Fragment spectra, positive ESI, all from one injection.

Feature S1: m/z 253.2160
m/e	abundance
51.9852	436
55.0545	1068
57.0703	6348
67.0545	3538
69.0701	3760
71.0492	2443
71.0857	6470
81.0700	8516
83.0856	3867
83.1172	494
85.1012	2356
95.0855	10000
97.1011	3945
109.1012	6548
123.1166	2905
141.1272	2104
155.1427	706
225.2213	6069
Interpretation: The ion is C16H29O2+. Elutes at 7.0 min.
Fragment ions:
- 225.2213 = C15H29O+ (CO lost)
- 155.1427 = C10H19O+ (C6H10O lost)
- 141.1272 = C9H17O+
- 123.1166 = C9H15+
- 109.1012 = C8H13+
- 97.1011 = C7H13+
- 95.0855 = C7H11+
- 85.1012 = C6H13+
- 83.0856 = C6H11+
- 81.0700 = C6H9+
- 71.0857 = C5H11+
- 71.0492 = C4H7O+
- 69.0701 = C5H9+
- 67.0545 = C5H7+
- 57.0703 = C4H9+
- 55.0545 = C4H7+

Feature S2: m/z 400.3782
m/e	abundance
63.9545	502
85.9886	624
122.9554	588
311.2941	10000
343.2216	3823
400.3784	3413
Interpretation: The ion is C24H50NO3+. Elutes at 7.7 min.
Fragment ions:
- 400.3784 = C24H50NO3+ precursor
- 311.2941 = C20H39O2+ (C4H11NO lost)

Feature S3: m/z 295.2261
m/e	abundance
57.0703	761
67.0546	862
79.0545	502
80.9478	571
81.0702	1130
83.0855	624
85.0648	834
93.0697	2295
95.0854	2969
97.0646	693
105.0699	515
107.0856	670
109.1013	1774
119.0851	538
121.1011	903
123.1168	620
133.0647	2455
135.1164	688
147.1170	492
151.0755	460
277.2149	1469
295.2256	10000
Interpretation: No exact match. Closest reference: FA 18:3 methyl ester ([M+H]+ 293.2475), shifted by +1.9793 (+O -CH2). 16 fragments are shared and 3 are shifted. So [M+H]+ of C18H30O3. The link is tentative. Elutes at 5.7 min.
Fragment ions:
- 295.2256 = C18H31O3+ precursor
- 151.0755 = C9H11O2+
- 147.1170 = C11H15+
- 135.1164 = C10H15+
- 133.0647 = C9H9O+
- 123.1168 = C9H15+
- 121.1011 = C9H13+
- 119.0851 = C9H11+
- 109.1013 = C8H13+
- 107.0856 = C8H11+
- 105.0699 = C8H9+
- 97.0646 = C6H9O+
- 95.0854 = C7H11+
- 93.0697 = C7H9+
- 85.0648 = C5H9O+
- 83.0855 = C6H11+
- 81.0702 = C6H9+
- 79.0545 = C6H7+
- 67.0546 = C5H7+
- 57.0703 = C4H9+

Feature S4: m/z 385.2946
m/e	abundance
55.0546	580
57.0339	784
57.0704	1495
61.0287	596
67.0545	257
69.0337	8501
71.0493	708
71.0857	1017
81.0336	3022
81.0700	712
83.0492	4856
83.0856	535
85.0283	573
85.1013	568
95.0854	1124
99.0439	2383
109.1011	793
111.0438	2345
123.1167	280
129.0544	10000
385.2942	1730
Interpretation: The ion is C22H41O5+. Elutes at 7.3 min.
Fragment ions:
- 385.2942 = C22H41O5+ precursor
- 129.0544 = C6H9O3+
- 111.0438 = C6H7O2+
- 109.1011 = C8H13+
- 99.0439 = C5H7O2+
- 95.0854 = C7H11+
- 85.1013 = C6H13+
- 85.0283 = C4H5O2+
- 83.0856 = C6H11+
- 83.0492 = C5H7O+
- 81.0700 = C6H9+
- 81.0336 = C5H5O+
- 71.0857 = C5H11+
- 71.0493 = C4H7O+
- 69.0337 = C4H5O+
- 61.0287 = C2H5O2+
- 57.0704 = C4H9+
- 57.0339 = C3H5O+
- 55.0546 = C4H7+

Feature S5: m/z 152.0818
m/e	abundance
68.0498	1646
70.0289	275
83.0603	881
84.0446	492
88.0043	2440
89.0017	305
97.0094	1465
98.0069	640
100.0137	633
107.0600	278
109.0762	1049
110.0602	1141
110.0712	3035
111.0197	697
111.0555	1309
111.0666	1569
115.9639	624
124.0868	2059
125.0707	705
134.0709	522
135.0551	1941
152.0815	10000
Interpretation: The ion is C7H10N3O+. Elutes at 11.7 min.
Fragment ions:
- 152.0815 = C7H10N3O+ precursor
- 135.0551 = C7H7N2O+ (NH3 lost)
- 134.0709 = C7H8N3+ (H2O lost)
- 125.0707 = C6H9N2O+ (HCN lost)
- 124.0868 = C6H10N3+ (CO lost)
- 111.0555 = C5H7N2O+ (C2H3N lost)
- 110.0712 = C5H8N3+ (C2H2O lost)
- 110.0602 = C6H8NO+ (CH2N2 lost)
- 109.0762 = C6H9N2+ (HNCO lost)
- 107.0600 = C6H7N2+ (CH3NO lost)
- 84.0446 = C4H6NO+ (C3H4N2 lost)
- 83.0603 = C4H7N2+ (C3H3NO lost)
- 70.0289 = C3H4NO+ (C4H6N2 lost)
- 68.0498 = C4H6N+ (C3H4N2O lost)

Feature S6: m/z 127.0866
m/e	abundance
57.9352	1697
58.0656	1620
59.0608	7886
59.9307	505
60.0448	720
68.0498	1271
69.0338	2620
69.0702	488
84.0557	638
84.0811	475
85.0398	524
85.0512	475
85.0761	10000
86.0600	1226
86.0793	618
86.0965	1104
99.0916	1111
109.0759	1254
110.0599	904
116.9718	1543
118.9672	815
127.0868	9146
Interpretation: Ion C6H11N2O+, likely [M+H]+ of C6H10N2O; structure open. Elutes at 11.8 min.
Fragment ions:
- 127.0868 = C6H11N2O+ precursor
- 110.0599 = C6H8NO+ (NH3 lost)
- 109.0759 = C6H9N2+ (H2O lost)
- 99.0916 = C5H11N2+ (CO lost)
- 86.0600 = C4H8NO+ (C2H3N lost)
- 85.0761 = C4H9N2+ (C2H2O lost)
- 85.0398 = C3H5N2O+ (C3H6 lost)
- 84.0811 = C5H10N+ (HNCO lost)
- 69.0702 = C5H9+ (CH2N2O lost)
- 69.0338 = C4H5O+ (C2H6N2 lost)
- 68.0498 = C4H6N+ (C2H5NO lost)
- 60.0448 = C2H6NO+ (C4H5N lost)
- 59.0608 = C2H7N2+ (C4H4O lost)
- 58.0656 = C3H8N+ (C3H3NO lost)
Structure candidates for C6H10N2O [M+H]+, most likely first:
- 2,4-dimethyl-4,5-dihydro-1H-pyrimidin-6-one, CC1=NC(C)CC(=O)N1: 0.45
- 2-methyl-1,4,5,6-tetrahydro-1,3-diazepin-7-one, CC1=NCCCC(=O)N1: 0.06
- other: 0.49

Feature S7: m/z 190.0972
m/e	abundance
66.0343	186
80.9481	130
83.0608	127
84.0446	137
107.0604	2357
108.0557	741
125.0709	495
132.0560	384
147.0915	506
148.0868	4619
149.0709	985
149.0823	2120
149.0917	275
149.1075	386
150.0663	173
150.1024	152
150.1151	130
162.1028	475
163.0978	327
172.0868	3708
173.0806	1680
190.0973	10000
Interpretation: Ion C10H12N3O+, likely [M+H]+ of C10H11N3O; structure open. Elutes at 11.8 min.
Fragment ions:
- 190.0973 = C10H12N3O+ precursor
- 172.0868 = C10H10N3+ (H2O lost)
- 162.1028 = C9H12N3+ (CO lost)
- 149.0709 = C8H9N2O+ (C2H3N lost)
- 148.0868 = C8H10N3+ (C2H2O lost)
- 147.0915 = C9H11N2+ (HNCO lost)
- 132.0560 = C7H6N3+ (C3H6O lost)
- 125.0709 = C6H9N2O+ (C4H3N lost)
- 108.0557 = C5H6N3+ (C5H6O lost)
- 107.0604 = C6H7N2+ (C4H5NO lost)
- 66.0343 = C4H4N+
Structure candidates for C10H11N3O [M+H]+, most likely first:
- Cc1cc(C)n2c(=O)cc(C)nc2n1 (in silico): 0.10
- other: 0.90

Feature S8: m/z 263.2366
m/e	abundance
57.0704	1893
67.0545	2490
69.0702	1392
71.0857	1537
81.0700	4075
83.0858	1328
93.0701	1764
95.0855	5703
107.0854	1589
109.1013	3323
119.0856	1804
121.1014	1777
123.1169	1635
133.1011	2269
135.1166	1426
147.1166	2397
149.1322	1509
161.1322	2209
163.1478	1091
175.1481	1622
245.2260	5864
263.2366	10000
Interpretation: The ion is C18H31O+. Elutes at 6.9 min.
Fragment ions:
- 263.2366 = C18H31O+ precursor
- 245.2260 = C18H29+ (H2O lost)
- 175.1481 = C13H19+ (C5H12O lost)
- 163.1478 = C12H19+
- 161.1322 = C12H17+
- 149.1322 = C11H17+
- 147.1166 = C11H15+
- 135.1166 = C10H15+
- 133.1011 = C10H13+
- 123.1169 = C9H15+
- 121.1014 = C9H13+
- 119.0856 = C9H11+
- 109.1013 = C8H13+
- 107.0854 = C8H11+
- 95.0855 = C7H11+
- 93.0701 = C7H9+
- 83.0858 = C6H11+
- 81.0700 = C6H9+
- 71.0857 = C5H11+
- 69.0702 = C5H9+
- 67.0545 = C5H7+
- 57.0704 = C4H9+

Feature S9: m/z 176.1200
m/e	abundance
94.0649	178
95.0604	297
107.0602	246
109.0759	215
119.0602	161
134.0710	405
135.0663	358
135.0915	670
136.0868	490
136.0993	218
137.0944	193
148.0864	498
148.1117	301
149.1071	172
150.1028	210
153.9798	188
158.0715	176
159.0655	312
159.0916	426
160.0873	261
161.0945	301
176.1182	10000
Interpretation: The ion is C10H14N3+. Elutes at 11.8 min.
Fragment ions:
- 176.1182 = C10H14N3+ precursor
- 161.0945 = C9H11N3+•
- 160.0873 = C9H10N3+ (CH4 lost)
- 159.0916 = C10H11N2+ (NH3 lost)
- 150.1028 = C8H12N3+ (C2H2 lost)
- 149.1071 = C9H13N2+ (HCN lost)
- 148.0864 = C8H10N3+ (C2H4 lost)
- 137.0944 = C7H11N3+•
- 136.0993 = C8H12N2+•
- 136.0868 = C7H10N3+ (C3H4 lost)
- 135.0915 = C8H11N2+ (C2H3N lost)
- 134.0710 = C7H8N3+ (C3H6 lost)
- 119.0602 = C7H7N2+ (C3H7N lost)
- 109.0759 = C6H9N2+ (C4H5N lost)
- 107.0602 = C6H7N2+ (C4H7N lost)
- 95.0604 = C5H7N2+ (C5H7N lost)
- 94.0649 = C6H8N+ (C4H6N2 lost)

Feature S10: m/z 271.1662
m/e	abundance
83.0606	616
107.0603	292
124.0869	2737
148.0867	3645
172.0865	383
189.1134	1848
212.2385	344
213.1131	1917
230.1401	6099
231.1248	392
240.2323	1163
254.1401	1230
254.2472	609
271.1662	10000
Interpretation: The ion is C14H19N6+. Another ion of the same compound would help confirm this. Elutes at 11.8 min.
Fragment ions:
- 271.1662 = C14H19N6+ precursor
- 254.1401 = C14H16N5+ (NH3 lost)
- 230.1401 = C12H16N5+ (C2H3N lost)
- 213.1131 = C12H13N4+ (C2H6N2 lost)
- 189.1134 = C10H13N4+ (C4H6N2 lost)
- 172.0865 = C10H10N3+ (C4H9N3 lost)
- 148.0867 = C8H10N3+
- 124.0869 = C6H10N3+
- 107.0603 = C6H7N2+
- 83.0606 = C4H7N2+

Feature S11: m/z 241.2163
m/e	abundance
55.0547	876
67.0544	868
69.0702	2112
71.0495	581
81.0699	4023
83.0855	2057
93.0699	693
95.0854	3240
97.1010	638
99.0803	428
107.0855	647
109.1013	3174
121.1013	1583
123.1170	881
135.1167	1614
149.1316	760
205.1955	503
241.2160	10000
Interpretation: The ion is C15H29O2+. Elutes at 6.3 min.
Fragment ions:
- 241.2160 = C15H29O2+ precursor
- 205.1955 = C15H25+ (2 H2O lost)
- 123.1170 = C9H15+
- 121.1013 = C9H13+
- 109.1013 = C8H13+
- 107.0855 = C8H11+
- 99.0803 = C6H11O+
- 97.1010 = C7H13+
- 95.0854 = C7H11+
- 93.0699 = C7H9+
- 83.0855 = C6H11+
- 81.0699 = C6H9+
- 71.0495 = C4H7O+
- 69.0702 = C5H9+
- 67.0544 = C5H7+
- 55.0547 = C4H7+

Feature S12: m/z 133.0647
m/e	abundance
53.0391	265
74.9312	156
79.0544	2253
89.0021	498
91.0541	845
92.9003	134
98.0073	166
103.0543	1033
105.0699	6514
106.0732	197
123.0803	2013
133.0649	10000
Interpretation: The ion is C9H9O+. Likely class: Benzene and substituted derivatives. Elutes at 6.3 min.
Fragment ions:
- 133.0649 = C9H9O+ precursor
- 105.0699 = C8H9+ (CO lost)
- 103.0543 = C8H7+ (CH2O lost)
- 91.0541 = C7H7+ (C2H2O lost)
- 79.0544 = C6H7+ (C3H2O lost)
- 53.0391 = C4H5+ (C5H4O lost)

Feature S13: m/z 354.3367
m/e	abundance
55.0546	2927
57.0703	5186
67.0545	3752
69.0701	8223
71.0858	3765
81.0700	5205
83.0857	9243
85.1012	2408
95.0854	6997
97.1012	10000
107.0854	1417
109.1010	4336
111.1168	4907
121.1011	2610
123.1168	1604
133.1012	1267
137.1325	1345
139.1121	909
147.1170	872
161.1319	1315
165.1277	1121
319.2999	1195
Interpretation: The ion is C22H44NO2+. Elutes at 6.6 min.
Fragment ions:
- 319.2999 = C22H39O+ (H2O + NH3 lost)
- 165.1277 = C11H17O+
- 161.1319 = C12H17+
- 147.1170 = C11H15+
- 139.1121 = C9H15O+
- 137.1325 = C10H17+
- 133.1012 = C10H13+
- 123.1168 = C9H15+
- 121.1011 = C9H13+
- 111.1168 = C8H15+
- 109.1010 = C8H13+
- 107.0854 = C8H11+
- 97.1012 = C7H13+
- 95.0854 = C7H11+
- 85.1012 = C6H13+
- 83.0857 = C6H11+
- 81.0700 = C6H9+
- 71.0858 = C5H11+
- 69.0701 = C5H9+
- 67.0545 = C5H7+
- 57.0703 = C4H9+
- 55.0546 = C4H7+

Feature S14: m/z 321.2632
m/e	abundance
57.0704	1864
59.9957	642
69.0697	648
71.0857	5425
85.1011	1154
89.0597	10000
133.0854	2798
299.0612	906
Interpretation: Ion C17H37O5+, likely [M+H]+ of C17H36O5; structure open. Elutes at 5.9 min.
Fragment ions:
- 85.1011 = C6H13+
- 71.0857 = C5H11+
- 69.0697 = C5H9+
- 57.0704 = C4H9+
Structure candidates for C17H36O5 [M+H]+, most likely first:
- 2-[2-[2-(2-nonoxyethoxy)ethoxy]ethoxy]ethanol, CCCCCCCCCOCCOCCOCCOCCO: 0.30
- 2-[2-[2-[2-(7-methyloctoxy)ethoxy]ethoxy]ethoxy]ethanol, CC(C)CCCCCCOCCOCCOCCOCCO: 0.04
- other: 0.66

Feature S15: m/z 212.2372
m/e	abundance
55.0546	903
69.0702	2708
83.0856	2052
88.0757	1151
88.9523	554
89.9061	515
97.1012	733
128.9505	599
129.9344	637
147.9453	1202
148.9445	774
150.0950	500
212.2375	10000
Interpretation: The ion is C14H30N+. Elutes at 6.3 min.
Fragment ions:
- 212.2375 = C14H30N+ precursor
- 97.1012 = C7H13+
- 83.0856 = C6H11+
- 69.0702 = C5H9+
- 55.0546 = C4H7+

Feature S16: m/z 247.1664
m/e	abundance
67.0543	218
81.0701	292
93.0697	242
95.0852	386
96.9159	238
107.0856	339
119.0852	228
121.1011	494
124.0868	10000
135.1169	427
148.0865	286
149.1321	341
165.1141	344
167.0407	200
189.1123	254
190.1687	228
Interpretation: The ion is C12H19N6+. Elutes at 7.2 min.
Fragment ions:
- 124.0868 = C6H10N3+

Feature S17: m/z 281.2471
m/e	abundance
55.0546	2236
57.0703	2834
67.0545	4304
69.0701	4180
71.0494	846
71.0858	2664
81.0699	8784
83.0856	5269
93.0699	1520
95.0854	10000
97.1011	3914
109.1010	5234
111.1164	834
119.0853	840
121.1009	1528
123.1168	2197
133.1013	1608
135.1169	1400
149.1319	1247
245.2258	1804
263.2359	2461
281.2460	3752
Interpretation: The ion is C18H33O2+. Elutes at 7.0 min.
Fragment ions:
- 281.2460 = C18H33O2+ precursor
- 263.2359 = C18H31O+ (H2O lost)
- 245.2258 = C18H29+ (2 H2O lost)
- 149.1319 = C11H17+
- 135.1169 = C10H15+
- 133.1013 = C10H13+
- 123.1168 = C9H15+
- 121.1009 = C9H13+
- 119.0853 = C9H11+
- 111.1164 = C8H15+
- 109.1010 = C8H13+
- 97.1011 = C7H13+
- 95.0854 = C7H11+
- 93.0699 = C7H9+
- 83.0856 = C6H11+
- 81.0699 = C6H9+
- 71.0858 = C5H11+
- 71.0494 = C4H7O+
- 69.0701 = C5H9+
- 67.0545 = C5H7+
- 57.0703 = C4H9+
- 55.0546 = C4H7+

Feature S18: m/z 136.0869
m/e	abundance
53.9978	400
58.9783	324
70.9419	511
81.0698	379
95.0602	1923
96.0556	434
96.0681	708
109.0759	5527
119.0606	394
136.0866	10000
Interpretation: The ion is C7H10N3+. Elutes at 8.6 min.
Fragment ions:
- 136.0866 = C7H10N3+ precursor
- 119.0606 = C7H7N2+ (NH3 lost)
- 109.0759 = C6H9N2+ (HCN lost)
- 96.0556 = C4H6N3+ (C3H4 lost)
- 95.0602 = C5H7N2+ (C2H3N lost)
- 81.0698 = C6H9+ (CHN3 lost)

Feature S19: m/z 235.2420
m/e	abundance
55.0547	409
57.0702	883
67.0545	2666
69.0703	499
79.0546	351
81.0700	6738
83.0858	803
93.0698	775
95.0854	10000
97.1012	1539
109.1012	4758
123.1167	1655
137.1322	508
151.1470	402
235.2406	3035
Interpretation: The ion is C17H31+. Elutes at 7.0 min.
Fragment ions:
- 235.2406 = C17H31+ precursor
- 151.1470 = C11H19+ (C6H12 lost)
- 137.1322 = C10H17+ (C7H14 lost)
- 123.1167 = C9H15+
- 109.1012 = C8H13+
- 97.1012 = C7H13+
- 95.0854 = C7H11+
- 93.0698 = C7H9+
- 83.0858 = C6H11+
- 81.0700 = C6H9+
- 69.0703 = C5H9+
- 67.0545 = C5H7+
- 57.0702 = C4H9+
- 55.0547 = C4H7+
Structure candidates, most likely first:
- heptadeca-8,10-dien-7-ol, CCCCCCC=CC=CC(O)CCCCCC as [M+H-H2O]+: 0.14
- heptadeca-9,11-dien-8-ol, CCCCCC=CC=CC(O)CCCCCCC as [M+H-H2O]+: 0.14
- heptadeca-7,9-dien-6-ol, CCCCCCCC=CC=CC(O)CCCCC as [M+H-H2O]+: 0.13
- 3Z,6Z,9Z-Heptadecatriene, CCC=CCC=CCC=CCCCCCCC as [M+H]+: 0.08
- other: 0.51

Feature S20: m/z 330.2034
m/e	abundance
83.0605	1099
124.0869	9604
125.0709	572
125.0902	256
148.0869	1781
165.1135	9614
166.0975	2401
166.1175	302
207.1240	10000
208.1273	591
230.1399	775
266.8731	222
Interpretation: The ion is C16H24N7O+. Another ion of the same compound would help confirm this. Elutes at 11.8 min.
Fragment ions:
- 230.1399 = C12H16N5+
- 207.1240 = C10H15N4O+
- 166.0975 = C8H12N3O+
- 165.1135 = C8H13N4+
- 148.0869 = C8H10N3+
- 125.0709 = C6H9N2O+
- 124.0869 = C6H10N3+
- 83.0605 = C4H7N2+

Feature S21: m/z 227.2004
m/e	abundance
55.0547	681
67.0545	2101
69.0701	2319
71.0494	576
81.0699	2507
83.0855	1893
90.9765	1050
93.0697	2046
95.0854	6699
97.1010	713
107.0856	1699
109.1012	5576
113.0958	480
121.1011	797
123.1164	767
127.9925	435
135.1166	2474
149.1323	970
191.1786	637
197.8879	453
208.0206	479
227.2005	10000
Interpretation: Ion C14H27O2+, likely [M+H]+ of C14H26O2; structure open. Elutes at 5.8 min.
Fragment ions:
- 227.2005 = C14H27O2+ precursor
- 191.1786 = C14H23+ (2 H2O lost)
- 149.1323 = C11H17+ (C3H10O2 lost)
- 123.1164 = C9H15+
- 121.1011 = C9H13+
- 113.0958 = C7H13O+
- 109.1012 = C8H13+
- 107.0856 = C8H11+
- 97.1010 = C7H13+
- 95.0854 = C7H11+
- 93.0697 = C7H9+
- 83.0855 = C6H11+
- 81.0699 = C6H9+
- 71.0494 = C4H7O+
- 69.0701 = C5H9+
- 67.0545 = C5H7+
- 55.0547 = C4H7+
Structure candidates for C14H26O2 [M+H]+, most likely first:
- oxacyclopentadecan-8-one, O=C1CCCCCCCOCCCCCC1: 0.06
- 14-hydroxytetradec-9-en-2-one, CC(=O)CCCCCCC=CCCCCO: 0.05
- tetradeca-5,9-diene-1,14-diol, OCCCCC=CCCC=CCCCCO: 0.04
- other: 0.85

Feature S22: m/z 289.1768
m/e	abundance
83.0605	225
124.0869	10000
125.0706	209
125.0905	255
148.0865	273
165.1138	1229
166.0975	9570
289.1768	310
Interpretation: Ion C14H21N6O+, likely [M+H]+ of C14H20N6O; structure open. Elutes at 11.8 min.
Fragment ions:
- 289.1768 = C14H21N6O+ precursor
- 166.0975 = C8H12N3O+
- 165.1138 = C8H13N4+
- 124.0869 = C6H10N3+

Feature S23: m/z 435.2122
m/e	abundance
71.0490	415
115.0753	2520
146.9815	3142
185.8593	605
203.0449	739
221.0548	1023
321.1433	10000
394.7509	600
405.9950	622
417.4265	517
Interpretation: Ion C18H37NaO8P+, likely [M+Na]+ of C18H37O8P; structure open. Elutes at 6.2 min.
Fragment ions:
- 321.1433 = C12H27NaO6P+
- 221.0548 = C6H15NaO5P+
- 203.0449 = C6H13NaO4P+
- 146.9815 = C2H5NaO4P+
- 115.0753 = C6H11O2+
- 71.0490 = C4H7O+
Structure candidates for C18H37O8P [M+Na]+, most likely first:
- bis(2-butoxyethyl) 2-(4-oxobutoxy)ethyl phosphate, CCCCOCCOP(=O)(OCCOCCCC)OCCOCCCC=O: 0.11
- CCCCOCCOP(=O)(OCCOCCCC)OCCOC(=O)CCC (in silico): 0.08
- CCCCOCCOP(=O)(OCCOCCCC)OCCOC(=O)C(C)C (in silico): 0.03
- other: 0.78

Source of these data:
Species: Homo sapiens
MS platform: Q Exactive
Preparation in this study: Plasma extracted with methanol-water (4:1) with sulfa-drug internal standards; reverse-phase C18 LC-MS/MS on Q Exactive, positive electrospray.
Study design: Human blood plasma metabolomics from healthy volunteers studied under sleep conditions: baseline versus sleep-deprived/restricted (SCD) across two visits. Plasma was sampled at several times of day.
Extract: methanol-water (4:1)
Method: C18 positive mode Q Exactive
Clinical group: sleep deprivation
Time: Visit1
Material: blood plasma
Sampling clock time: 23:15
Study: ONR Primary - Human-Plasma
